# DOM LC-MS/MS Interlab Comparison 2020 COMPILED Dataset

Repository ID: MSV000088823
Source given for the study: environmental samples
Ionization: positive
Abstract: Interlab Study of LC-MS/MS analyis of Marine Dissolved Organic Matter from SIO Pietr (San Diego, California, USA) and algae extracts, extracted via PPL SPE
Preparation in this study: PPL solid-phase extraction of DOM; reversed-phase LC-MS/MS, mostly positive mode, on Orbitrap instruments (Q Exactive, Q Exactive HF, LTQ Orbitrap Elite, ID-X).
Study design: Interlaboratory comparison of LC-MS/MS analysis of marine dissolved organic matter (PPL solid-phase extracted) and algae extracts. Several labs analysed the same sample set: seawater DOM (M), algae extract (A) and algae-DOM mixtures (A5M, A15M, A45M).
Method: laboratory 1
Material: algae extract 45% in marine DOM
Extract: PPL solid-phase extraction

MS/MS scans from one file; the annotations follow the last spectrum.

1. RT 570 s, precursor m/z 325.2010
> 81.070/17 "C6H9+"
> 95.086/20 "C7H11+"
> 107.086/19 "C8H11+"
> 109.101/22 "C8H13+"
> 121.101/19
> 145.101/13 "C11H13+"
> 149.096/56 "C10H13O+"
> 159.117/13 "C12H15+"
> 161.133/13 "C12H17+"
> 187.148/12 "C14H19+"
> 191.106/22 "C12H15O2+"
> 201.164/25 "C15H21+"
> 215.143/13 "C15H19O+"
> 229.159/54 "C16H21O+ (loss of C2H8O4)"
> 247.170/36 "C16H23O2+ (loss of C2H6O3)"
> 257.154/23 "C17H21O2+ (loss of CH8O3)"
> 275.164/75 "C17H23O3+ (loss of CH6O2)"
> 275.200/23
> 279.196/100 "C17H27O3+ (loss of CH2O2)"
> 289.216/14
> 293.176/25 "C17H25O4+ (loss of CH4O)"
> 307.227/13
2. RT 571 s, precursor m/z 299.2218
> 81.070/85 "C6H9+"
> 83.086/37 "C6H11+"
> 93.070/41 "C7H9+"
> 95.086/98 "C7H11+"
> 97.101/33 "C7H13+"
> 105.070/36 "C8H9+"
> 107.086/55 "C8H11+"
> 109.101/50 "C8H13+"
> 111.044/32 "C6H7O2+"
> 119.085/40 "C9H11+"
> 121.101/61
> 123.117/35 "C9H15+"
> 133.101/51 "C10H13+"
> 135.117/52 "C10H15+"
> 147.117/56 "C11H15+"
> 149.133/35 "C11H17+"
> 161.133/34 "C12H17+"
> 231.175/37 "C16H23O+ (loss of CH8O3)"
> 249.185/88 "C16H25O2+ (loss of CH6O2)"
> 263.201/79 "C17H27O2+ (loss of 2 H2O)"
> 267.196/100 "C16H27O3+ (loss of CH4O)"
> 281.215/44
3. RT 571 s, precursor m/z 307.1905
> 81.070/32 "C6H9+"
> 85.065/24 "C5H9O+"
> 93.070/29 "C7H9+"
> 95.086/38 "C7H11+"
> 107.086/31 "C8H11+"
> 109.065/21 "C7H9O+"
> 109.101/35 "C8H13+"
> 119.086/29 "C9H11+"
> 121.101/38
> 123.081/23 "C8H11O+"
> 133.102/23 "C10H13+"
> 137.096/28 "C9H13O+"
> 145.101/24 "C11H13+"
> 163.076/28 "C10H11O2+"
> 191.143/28 "C13H19O+"
> 219.138/100 "C14H19O2+ (loss of C4H8O2)"
> 233.154/23 "C15H21O2+ (loss of C3H6O2)"
> 275.169/24
> 275.200/35
> 289.180/44 "C18H25O3+ (loss of H2O)"
> 289.216/41
> 307.189/77 "C18H27O4+ precursor"
4. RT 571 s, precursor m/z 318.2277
> 81.070/4
> 83.049/3
> 93.070/2
> 95.086/4 "C7H11+"
> 107.086/2
> 111.044/13 "C6H7O2+"
> 121.101/4
> 125.060/2
> 149.132/3
> 159.117/3
> 163.148/6 "C12H19+"
> 173.132/5 "C13H17+"
> 181.159/31 "C12H21O+"
> 191.143/4
> 201.127/4
> 209.154/12 "C13H21O2+"
> 219.138/5 "C14H19O2+ (loss of C2H13NO3)"
> 237.149/47 "C14H21O3+ (loss of C2H11NO2)"
> 255.159/100 "C14H23O4+ (loss of C2H9NO)"
> 269.175/22 "C15H25O4+ (loss of CH7NO)"
5. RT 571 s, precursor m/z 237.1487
> 79.054/18 "C6H7+"
> 81.070/34 "C6H9+"
> 83.049/54 "C5H7O+"
> 93.070/32 "C7H9+"
> 95.086/41 "C7H11+"
> 97.065/15 "C6H9O+"
> 99.044/10 "C5H7O2+"
> 107.086/28 "C8H11+"
> 109.101/20 "C8H13+"
> 111.044/100 "C6H7O2+"
> 121.101/34
> 125.060/13 "C7H9O2+"
> 131.086/14 "C10H11+"
> 135.080/10 "C9H11O+"
> 145.101/10 "C11H13+ (loss of C3H8O3)"
> 159.117/10 "C12H15+ (loss of C2H6O3)"
> 163.148/24 "C12H19+ (loss of C2H2O3)"
> 173.133/13 "C13H17+ (loss of CH2O2 + H2O)"
> 181.159/68 "C12H21O+ (loss of C2O2)"
> 187.148/9
> 209.154/15 "C13H21O2+ (loss of CO)"
> 237.148/33 "C14H21O3+ precursor"
6. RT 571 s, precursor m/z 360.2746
> 81.070/38 "C6H9+"
> 95.086/35 "C7H11+"
> 107.086/12 "C8H11+"
> 109.101/30 "C8H13+"
> 121.101/23
> 123.117/21 "C9H15+"
> 133.101/15 "C10H13+"
> 135.117/18 "C10H15+"
> 137.132/11 "C10H17+"
> 147.117/16 "C11H15+"
> 149.133/11 "C11H17+"
> 151.112/12 "C10H15O+"
> 165.128/11 "C11H17O+"
> 229.195/31 "C17H25+"
> 247.206/38 "C17H27O+"
> 257.190/13 "C18H25O+"
> 265.216/31 "C17H29O2+ (loss of C2H9NO3)"
> 275.201/64 "C18H27O2+ (loss of CH11NO3)"
> 279.232/61 "C18H31O2+ (loss of CH7NO3)"
> 293.211/100 "C18H29O3+ (loss of CH9NO2)"
> 311.222/14 "C18H31O4+ (loss of CH7NO)"
> 325.237/47 "C19H33O4+ (loss of H2O + NH3)"
7. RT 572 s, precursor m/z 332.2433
> 81.070/19 "C6H9+"
> 95.086/44 "C7H11+"
> 107.086/8 "C8H11+"
> 109.101/15 "C8H13+"
> 121.101/21
> 123.080/6 "C8H11O+"
> 123.117/8 "C9H15+"
> 125.060/7 "C7H9O2+"
> 131.086/8 "C10H11+"
> 141.091/8 "C8H13O2+"
> 145.101/8 "C11H13+"
> 163.148/8 "C12H19+"
> 187.148/92 "C14H19+"
> 189.164/16 "C14H21+"
> 205.159/100 "C14H21O+"
> 207.174/13 "C14H23O+"
> 233.154/9 "C15H21O2+ (loss of C2H13NO3)"
> 237.185/73 "C15H25O2+ (loss of C2H9NO3)"
> 239.201/7 "C15H27O2+ (loss of C2H7NO3)"
> 251.164/11 "C15H23O3+ (loss of C2H11NO2)"
> 279.232/6
> 283.191/16 "C16H27O4+ (loss of CH7NO)"
8. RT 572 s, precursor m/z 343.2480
> 81.070/75 "C6H9+"
> 83.086/21 "C6H11+"
> 93.070/19 "C7H9+"
> 95.086/81 "C7H11+"
> 107.086/24 "C8H11+"
> 109.101/58 "C8H13+"
> 119.086/21 "C9H11+"
> 121.101/38
> 123.117/28 "C9H15+"
> 133.101/30 "C10H13+"
> 135.117/27 "C10H15+"
> 147.117/26 "C11H15+"
> 149.133/23 "C11H17+"
> 165.128/18 "C11H17O+"
> 229.196/37 "C17H25+"
> 247.206/45 "C17H27O+ (loss of C2H8O4)"
> 265.216/38 "C17H29O2+ (loss of C2H6O3)"
> 275.201/69 "C18H27O2+ (loss of CH8O3)"
> 276.168/24
> 279.233/36 "C18H31O2+ (loss of CH2O2 + H2O)"
> 280.199/22
> 293.211/100 "C18H29O3+ (loss of CH6O2)"
9. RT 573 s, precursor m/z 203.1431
> 83.049/5 "C5H7O+"
> 119.086/2
> 133.101/3
> 143.086/2
> 147.081/3
> 155.086/3
> 157.102/8 "C12H13+ (loss of C2H6O)"
> 159.117/5 "C12H15+ (loss of C2H4O)"
> 161.097/4 "C11H13O+ (loss of C3H6)"
> 161.133/4 "C12H17+ (loss of C2H2O)"
> 170.109/48 "C13H14+•"
> 173.133/4
> 185.133/100 "C14H17+ (loss of H2O)"
> 188.119/2
> 203.143/92 "C14H19O+ precursor"
10. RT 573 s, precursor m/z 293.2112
> 81.070/34 "C6H9+"
> 85.065/19 "C5H9O+"
> 93.070/23 "C7H9+"
> 95.086/28 "C7H11+"
> 105.070/19 "C8H9+"
> 107.086/23 "C8H11+"
> 109.101/35 "C8H13+"
> 119.086/21 "C9H11+"
> 121.101/26
> 123.117/21 "C9H15+"
> 133.101/22 "C10H13+"
> 135.117/17 "C10H15+"
> 137.096/31 "C9H13O+"
> 147.117/19 "C11H15+"
> 173.133/20 "C13H17+"
> 175.112/18 "C12H15O+"
> 191.143/27 "C13H19O+"
> 247.206/24 "C17H27O+ (loss of CH2O2)"
> 257.190/20 "C18H25O+ (loss of 2 H2O)"
> 261.148/23
> 275.201/100 "C18H27O2+ (loss of H2O)"
> 293.213/78 "C18H29O3+ precursor"
11. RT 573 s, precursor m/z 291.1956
> 81.070/52 "C6H9+"
> 85.065/50
> 91.054/81 "C7H7+"
> 93.070/39 "C7H9+"
> 95.086/44 "C7H11+"
> 105.070/54 "C8H9+"
> 107.086/33 "C8H11+"
> 109.065/47 "C7H9O+"
> 117.070/73 "C9H9+"
> 119.086/62 "C9H11+"
> 121.101/33
> 131.086/68 "C10H11+"
> 133.101/44 "C10H13+"
> 145.101/78 "C11H13+"
> 147.081/43 "C10H11O+"
> 157.101/50 "C12H13+"
> 159.117/39 "C12H15+"
> 161.096/46 "C11H13O+"
> 171.117/33 "C13H15+"
> 217.158/45 "C15H21O+ (loss of C3H6O2)"
> 273.185/100 "C18H25O2+ (loss of H2O)"
> 291.195/71 "C18H27O3+ precursor"
12. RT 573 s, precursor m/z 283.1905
> 81.070/37 "C6H9+"
> 93.070/29 "C7H9+"
> 95.086/78 "C7H11+"
> 107.086/59 "C8H11+"
> 109.101/100 "C8H13+"
> 121.101/56
> 123.117/60 "C9H15+"
> 135.080/85 "C9H11O+"
> 135.117/47 "C10H15+"
> 137.096/33 "C9H13O+"
> 149.133/34 "C11H17+"
> 153.091/36 "C9H13O2+"
> 163.148/66 "C12H19+"
> 165.164/31 "C12H21+"
> 191.143/36 "C13H19O+ (loss of C3H8O3)"
> 195.102/56 "C11H15O3+ (loss of C5H12O)"
> 205.159/59 "C14H21O+ (loss of C2H6O3)"
> 209.154/35 "C13H21O2+ (loss of C3H6O2)"
> 223.169/33 "C14H23O2+ (loss of C2H4O2)"
> 233.154/61 "C15H21O2+ (loss of CH6O2)"
> 251.165/37 "C15H23O3+ (loss of CH4O)"
> 283.192/73 "C16H27O4+ precursor"
13. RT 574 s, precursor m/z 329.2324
> 79.054/19 "C6H7+"
> 81.070/73 "C6H9+"
> 83.086/51 "C6H11+"
> 93.070/37 "C7H9+"
> 95.086/66 "C7H11+"
> 97.065/22 "C6H9O+"
> 97.101/43 "C7H13+"
> 107.086/37 "C8H11+"
> 109.101/40 "C8H13+"
> 111.081/14 "C7H11O+"
> 121.101/100
> 123.117/30 "C9H15+"
> 135.117/85 "C10H15+"
> 137.133/23 "C10H17+"
> 149.133/39 "C11H17+"
> 163.148/19 "C12H19+"
> 219.211/89 "C16H27+"
> 237.222/67 "C16H29O+ (loss of C2H4O4)"
> 251.201/16 "C16H27O2+ (loss of C2H6O3)"
> 279.196/39 "C17H27O3+ (loss of CH6O2)"
> 297.206/32 "C17H29O4+ (loss of CH4O)"
> 311.258/64
14. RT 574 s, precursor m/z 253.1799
> 81.070/7 "C6H9+"
> 93.070/5 "C7H9+"
> 95.049/8 "C6H7O+"
> 95.086/9 "C7H11+"
> 107.086/5 "C8H11+"
> 109.101/9 "C8H13+"
> 115.039/4
> 119.086/6 "C9H11+"
> 121.101/4
> 123.080/5 "C8H11O+"
> 123.117/4 "C9H15+"
> 133.101/7 "C10H13+"
> 137.096/4 "C9H13O+"
> 161.133/5 "C12H17+ (loss of C3H8O3)"
> 175.148/5 "C13H19+ (loss of C2H6O3)"
> 179.143/100 "C12H19O+ (loss of C3H6O2)"
> 189.164/5 "C14H21+ (loss of CH2O2 + H2O)"
> 193.159/33 "C13H21O+ (loss of C2H4O2)"
> 207.174/6
> 221.154/29 "C14H21O2+ (loss of CH4O)"
> 235.170/24 "C15H23O2+ (loss of H2O)"
> 253.181/8 "C15H25O3+ precursor"
15. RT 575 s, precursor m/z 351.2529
> 79.055/39 "C6H7+"
> 81.070/64 "C6H9+"
> 93.070/70 "C7H9+"
> 95.086/87 "C7H11+"
> 99.081/51
> 105.070/60 "C8H9+"
> 107.086/78 "C8H11+"
> 109.101/86 "C8H13+"
> 119.086/64 "C9H11+"
> 121.101/51
> 123.081/35 "C8H11O+"
> 133.101/61 "C10H13+"
> 135.117/48 "C10H15+"
> 145.101/50 "C11H13+"
> 147.117/54 "C11H15+"
> 151.112/59 "C10H15O+"
> 161.133/63 "C12H17+"
> 173.133/54 "C13H17+"
> 277.216/68
> 315.233/48
> 333.244/49 "C21H33O3+ (loss of H2O)"
> 351.253/100 "C21H35O4+ precursor"
16. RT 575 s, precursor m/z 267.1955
> 81.070/30 "C6H9+"
> 93.070/19 "C7H9+"
> 95.086/42 "C7H11+"
> 105.070/14 "C8H9+"
> 107.086/21 "C8H11+"
> 109.101/28 "C8H13+"
> 119.086/27 "C9H11+"
> 121.101/24
> 133.101/34 "C10H13+"
> 137.096/14 "C9H13O+"
> 147.117/19 "C11H15+"
> 161.132/13 "C12H17+"
> 189.164/28 "C14H21+ (loss of C2H6O3)"
> 191.144/13 "C13H19O+ (loss of C3H8O2)"
> 203.180/23 "C15H23+ (loss of CH2O2 + H2O)"
> 207.138/28 "C13H19O2+ (loss of C3H8O)"
> 207.174/24 "C14H23O+ (loss of C2H4O2)"
> 235.134/19
> 235.169/100 "C15H23O2+ (loss of CH4O)"
> 239.201/68 "C15H27O2+ (loss of CO)"
> 249.185/20 "C16H25O2+ (loss of H2O)"
> 267.196/94 "C16H27O3+ precursor"
17. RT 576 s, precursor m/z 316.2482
> 81.070/9 "C6H9+"
> 85.065/5 "C5H9O+"
> 95.086/12 "C7H11+"
> 107.086/5 "C8H11+"
> 109.101/9 "C8H13+"
> 119.086/4 "C9H11+"
> 121.101/8
> 123.117/4 "C9H15+"
> 133.101/6 "C10H13+"
> 147.117/5 "C11H15+"
> 149.133/4 "C11H17+"
> 155.107/4
> 203.179/11 "C15H23+"
> 213.164/4 "C16H21+"
> 221.191/5 "C15H25O+ (loss of C2H9NO3)"
> 231.174/5 "C16H23O+ (loss of CH11NO3)"
> 239.201/36 "C15H27O2+ (loss of C2H7NO2)"
> 249.185/16 "C16H25O2+ (loss of CH9NO2)"
> 256.169/6
> 267.196/100 "C16H27O3+ (loss of CH7NO)"
> 281.211/7 "C17H29O3+ (loss of H2O + NH3)"
> 299.224/4
18. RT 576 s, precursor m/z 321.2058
> 81.070/12 "C6H9+"
> 95.085/15 "C7H11+"
> 97.102/8 "C7H13+"
> 107.086/15 "C8H11+"
> 109.101/17 "C8H13+"
> 121.101/12
> 123.081/9 "C8H11O+"
> 125.096/14 "C8H13O+"
> 133.102/9 "C10H13+"
> 135.081/9 "C9H11O+"
> 135.117/9 "C10H15+"
> 159.081/12 "C11H11O+"
> 191.143/23 "C13H19O+"
> 219.138/42 "C14H19O2+"
> 233.154/8 "C15H21O2+ (loss of C4H8O2)"
> 243.174/11 "C17H23O+ (loss of C2H6O3)"
> 261.185/19 "C17H25O2+ (loss of C2H4O2)"
> 271.169/15 "C18H23O2+ (loss of CH6O2)"
> 289.180/84 "C18H25O3+ (loss of CH4O)"
> 303.196/11 "C19H27O3+ (loss of H2O)"
> 303.233/9
> 321.206/100 "C19H29O4+ precursor"
19. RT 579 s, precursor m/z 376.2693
> 81.070/15 "C6H9+"
> 83.086/29 "C6H11+"
> 93.070/13 "C7H9+"
> 97.101/40 "C7H13+"
> 107.086/25 "C8H11+"
> 111.080/24 "C7H11O+"
> 121.101/37
> 125.096/63 "C8H13O+"
> 135.080/16 "C9H11O+"
> 139.075/17 "C8H11O2+"
> 139.112/51 "C9H15O+"
> 149.096/12 "C10H13O+"
> 153.091/17 "C9H13O2+"
> 157.086/14 "C8H13O3+"
> 157.122/12 "C9H17O2+"
> 171.102/17 "C9H15O3+"
> 185.118/18 "C10H17O3+"
> 189.112/66 "C9H17O4+"
> 203.128/100 "C10H19O4+"
> 217.143/81 "C11H21O4+"
> 231.159/13 "C12H23O4+"
> 359.245/20
20. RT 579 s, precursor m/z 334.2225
> 81.070/4
> 83.086/3
> 87.044/7 "C4H7O2+"
> 91.054/3
> 93.070/5 "C7H9+"
> 95.086/6 "C7H11+"
> 97.065/5 "C6H9O+"
> 101.023/3
> 107.086/5 "C8H11+"
> 109.101/6 "C8H13+"
> 111.044/2
> 115.039/100 "C5H7O3+"
> 133.050/3
> 135.117/29 "C10H15+"
> 137.060/3
> 153.055/4
> 153.127/52 "C10H17O+"
> 165.055/2
> 185.154/45 "C11H21O2+"
> 231.159/13 "C12H23O4+"
> 303.181/4 "C15H27O6+ (loss of CH5N)"
> 317.175/6
21. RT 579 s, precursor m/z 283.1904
> 81.070/27 "C6H9+"
> 85.101/27 "C6H13+"
> 93.070/20 "C7H9+"
> 95.086/68 "C7H11+"
> 107.086/31 "C8H11+"
> 109.101/100 "C8H13+"
> 121.101/37
> 123.117/69 "C9H15+"
> 135.117/21 "C10H15+"
> 139.075/34 "C8H11O2+"
> 149.096/30 "C10H13O+"
> 151.148/25 "C11H19+"
> 157.050/20 "C7H9O4+"
> 163.148/48 "C12H19+"
> 165.164/44 "C12H21+"
> 181.159/21 "C12H21O+"
> 191.143/25 "C13H19O+ (loss of C3H8O3)"
> 205.159/42 "C14H21O+ (loss of C2H6O3)"
> 209.154/63 "C13H21O2+ (loss of C3H6O2)"
> 233.154/48 "C15H21O2+ (loss of CH6O2)"
> 251.164/28 "C15H23O3+ (loss of CH4O)"
> 283.191/75 "C16H27O4+ precursor"
22. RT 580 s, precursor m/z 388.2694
> 81.070/37 "C6H9+"
> 83.086/20 "C6H11+"
> 93.070/16 "C7H9+"
> 95.086/44 "C7H11+"
> 107.085/19 "C8H11+"
> 109.101/29 "C8H13+"
> 115.039/20 "C5H7O3+"
> 121.101/26
> 123.117/20 "C9H15+"
> 133.101/18 "C10H13+"
> 135.117/16 "C10H15+"
> 137.096/19 "C9H13O+"
> 139.075/23 "C8H11O2+"
> 155.107/16 "C9H15O2+"
> 261.186/16 "C17H25O2+"
> 289.180/100 "C18H25O3+ (loss of C2H13NO3)"
> 303.194/16
> 303.231/25
> 307.191/17 "C18H27O4+ (loss of C2H11NO2)"
> 307.262/20
> 321.205/37
> 353.266/20
23. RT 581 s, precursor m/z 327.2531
> 81.070/69 "C6H9+"
> 83.086/60 "C6H11+"
> 95.086/97 "C7H11+"
> 97.101/86 "C7H13+"
> 107.086/49 "C8H11+"
> 109.101/93 "C8H13+"
> 111.117/35 "C8H15+"
> 119.086/33 "C9H11+"
> 121.101/51
> 123.117/46 "C9H15+"
> 133.101/34 "C10H13+"
> 135.117/28 "C10H15+"
> 137.096/43 "C9H13O+"
> 147.117/29 "C11H15+"
> 149.132/29 "C11H17+"
> 155.107/59 "C9H15O2+"
> 161.133/35 "C12H17+"
> 179.144/32 "C12H19O+"
> 263.237/51 "C18H31O+ (loss of CH2O2 + H2O)"
> 291.232/100 "C19H31O2+ (loss of 2 H2O)"
> 309.242/43 "C19H33O3+ (loss of H2O)"
> 327.253/34 "C19H35O4+ precursor"
24. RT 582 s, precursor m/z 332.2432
> 81.070/3
> 93.070/2
> 95.086/4
> 97.065/3
> 107.086/2
> 109.101/3
> 113.060/4
> 121.101/5
> 125.060/3
> 163.148/4
> 181.159/27 "C12H21O+"
> 187.148/5 "C14H19+"
> 195.174/3
> 197.132/2
> 205.159/3
> 215.143/3
> 223.169/9 "C14H23O2+"
> 233.154/4 "C15H21O2+ (loss of C2H13NO3)"
> 251.164/36 "C15H23O3+ (loss of C2H11NO2)"
> 255.196/4
> 269.175/100 "C15H25O4+ (loss of C2H9NO)"
> 283.190/19 "C16H27O4+ (loss of CH7NO)"
25. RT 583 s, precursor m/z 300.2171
> 83.086/6 "C6H11+"
> 85.101/6 "C6H13+"
> 95.086/12 "C7H11+"
> 107.086/7 "C8H11+"
> 109.101/17 "C8H13+"
> 121.101/6
> 123.117/10 "C9H15+"
> 135.081/9 "C9H11O+"
> 135.117/6 "C10H15+"
> 157.050/10 "C7H9O4+"
> 163.148/13 "C12H19+"
> 165.164/9 "C12H21+"
> 173.133/6 "C13H17+"
> 191.143/10 "C13H19O+"
> 205.159/13 "C14H21O+ (loss of C2H9NO3)"
> 209.154/19 "C13H21O2+ (loss of C3H9NO2)"
> 233.154/17 "C15H21O2+ (loss of CH9NO2)"
> 250.188/11
> 251.164/13 "C15H23O3+ (loss of CH7NO)"
> 265.180/12 "C16H25O3+ (loss of H2O + NH3)"
> 268.199/11
> 283.191/100 "C16H27O4+ (loss of NH3)"

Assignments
1 (325.2010): Ion formula C18H29O5+; adduct and structure open.
2 (299.2218): Ion formula C17H31O4+; adduct and structure open.
3 (307.1905): Ion formula C18H27O4+; adduct and structure open. Confidence 0.99.
4 (318.2277): Ion formula C16H32NO5+; adduct and structure open. Confidence 0.99.
5 (237.1487): Ion formula C14H21O3+; adduct and structure open. Confidence 1.00.
6 (360.2746): Ion formula C19H38NO5+; adduct and structure open.
7 (332.2433): Ion formula C17H34NO5+; adduct and structure open. Confidence 1.00.
8 (343.2480): Likely formula C19H34O5 ([M+H]+, ion C19H35O5+). Confidence 0.97.
9 (203.1431): Ion formula C14H19O+; adduct and structure open.
10 (293.2112): Ion formula C18H29O3+; adduct and structure open.
11 (291.1956): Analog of Damsin (C=C1C(=O)OC2C1CCC(C)C1CCC(=O)C12C); mass difference +42.0470, +C3H6. Formula C18H26O3, [M+H]+. Treat the relationship as a lead only.
12 (283.1905): Ion formula C16H27O4+; adduct and structure open.
13 (329.2324): Ion formula C18H33O5+; adduct and structure open. Confidence 0.98.
14 (253.1799): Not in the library, but it fragments like Methyl jasmonate (CCC=CCC1C(=O)CCC1CC(=O)OC) offset by +28.0313 = +C2H4. Likely C15H24O3, observed as [M+H]+. The link is tentative.
15 (351.2529): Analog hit: FA 18:2;O3 | [M+H-2H2O]+ | delta +58.0419 | +C3H6O. Ion formula C21H35O4+. The link is tentative.
16 (267.1955): Ion formula C16H27O3+; adduct and structure open.
17 (316.2482): Ion formula C17H34NO4+; adduct and structure open.
18 (321.2058): Ion formula C19H29O4+; adduct and structure open. Confidence 1.00.
19 (376.2693): Likely formula C19H34O6 ([M+NH4]+, ion C19H38NO6+). Confidence 0.86.
20 (334.2225): Likely formula C16H28O6 ([M+NH4]+, ion C16H32NO6+). Confidence 0.93.
21 (283.1904): Ion formula C16H27O4+; adduct and structure open.
22 (388.2694): Likely formula C20H34O6 ([M+NH4]+, ion C20H38NO6+). Confidence 0.95.
23 (327.2531): Ion formula C19H35O4+; adduct and structure open. Confidence 1.00.
24 (332.2432): Ion formula C17H34NO5+; adduct and structure open. Confidence 1.00.
25 (300.2171): Ion formula C16H30NO4+; adduct and structure open.
